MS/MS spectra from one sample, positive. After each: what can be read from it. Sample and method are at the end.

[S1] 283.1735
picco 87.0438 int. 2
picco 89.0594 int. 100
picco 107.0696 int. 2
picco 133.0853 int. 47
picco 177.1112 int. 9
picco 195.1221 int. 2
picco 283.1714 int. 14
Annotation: C12H26O7, seen as [M+H]+. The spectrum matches Hexaethylene glycol, OCCOCCOCCOCCOCCOCCO (MSI level 2). Belongs to Organic oxygen compounds > Organooxygen compounds. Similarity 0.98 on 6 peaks. RT 2.8 min.
Peak assignments: 283.1714: C12H27O7+ precursor | 195.1221: C8H19O5+ (piece *OCCOCCOCCOCCO) | 177.1112: C8H17O4+ (piece *CCOCCOCCOCCO) | 133.0853: C6H13O3+ (piece *CCOCCOCCO) | 89.0594: C4H9O2+ (piece *CCOCCO) | 87.0438: C4H7O2+

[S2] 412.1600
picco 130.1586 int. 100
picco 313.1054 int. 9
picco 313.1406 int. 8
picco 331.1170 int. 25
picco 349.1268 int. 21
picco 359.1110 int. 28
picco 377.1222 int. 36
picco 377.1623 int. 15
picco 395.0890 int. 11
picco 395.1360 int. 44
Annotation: The ion is C19H26NO9+. (p = 0.91). RT 2.8 min.
Peak assignments: 377.1222: C19H21O8+ (H2O + NH3 lost) | 359.1110: C19H19O7+ (2 H2O + NH3 lost) | 349.1268: C18H21O7+ (CH5NO2 lost) | 331.1170: C18H19O6+ (CH7NO3 lost) | 313.1054: C18H17O5+ (CH9NO4 lost)

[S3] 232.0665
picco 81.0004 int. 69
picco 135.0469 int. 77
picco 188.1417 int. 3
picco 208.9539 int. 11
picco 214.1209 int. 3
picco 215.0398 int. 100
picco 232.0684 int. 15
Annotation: Ion C6H18NO4S2+, likely [M+NH4]+ of C6H14O4S2; structure open. Likely class: Sulfonyls. (p = 0.98). RT 2.5 min.
Candidates for C6H14O4S2 [M+NH4]+, with the chance of each: 1,4-bis(methylsulfonyl)butane, CS(=O)(=O)CCCCS(C)(=O)=O 19% | 2,3-bis(methylsulfonyl)butane, CC(C(C)S(C)(=O)=O)S(C)(=O)=O 11% | none of these 70%
Peak assignments: 232.0684: C6H18NO4S2+ precursor | 215.0398: C6H15O4S2+ (NH3 lost) | 135.0469: C5H11O2S+ (CH7NO2S lost) | 81.0004: CH5O2S+

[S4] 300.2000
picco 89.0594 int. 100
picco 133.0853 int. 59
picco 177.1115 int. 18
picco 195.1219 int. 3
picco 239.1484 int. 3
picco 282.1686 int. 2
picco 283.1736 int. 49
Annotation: Hexaethylene glycol, OCCOCCOCCOCCOCCOCCO; C12H26O7, [M+NH4]+. No standard was run. Likely class: Organooxygen compounds. (p = 0.95). RT 2.7 min.
Candidates for C12H26O7 [M+NH4]+, with the chance of each: Hexaethylene glycol, OCCOCCOCCOCCOCCOCCO 95% | none of these 5%
Peak assignments: 283.1736: C12H27O7+ (NH3 lost) | 133.0853: C6H13O3+ (piece *CCOCCOCCO) | 89.0594: C4H9O2+ (piece *CCOCCO)

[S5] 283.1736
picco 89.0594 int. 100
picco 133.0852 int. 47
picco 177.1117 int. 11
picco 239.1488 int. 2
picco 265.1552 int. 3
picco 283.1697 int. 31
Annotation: Neutral formula C12H26O7 ([M+H]+); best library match Hexaethylene glycol, SMILES OCCOCCOCCOCCOCCOCCO. (Organic oxygen compounds / Organooxygen compounds). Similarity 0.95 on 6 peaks. Co-elutes with S4, which gives this ion as a fragment: possibly formed in the source. RT 2.7 min.
Peak assignments: 239.1488: C10H23O6+ (C2H4O lost) | 177.1117: C8H17O4+ (piece *CCOCCOCCOCCO) | 133.0852: C6H13O3+ (piece *CCOCCOCCO) | 89.0594: C4H9O2+ (piece *CCOCCO)

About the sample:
Source given for the study: environmental samples
Instrument: Q Exactive
This injection: setting: Amazon rain-forest soil; extract: solid phase extraction (PPL), methanol; material: soil dissolved organic matter; method: C18 reverse phase, positive mode, Q Exactive
Project: Soil DOM
MassIVE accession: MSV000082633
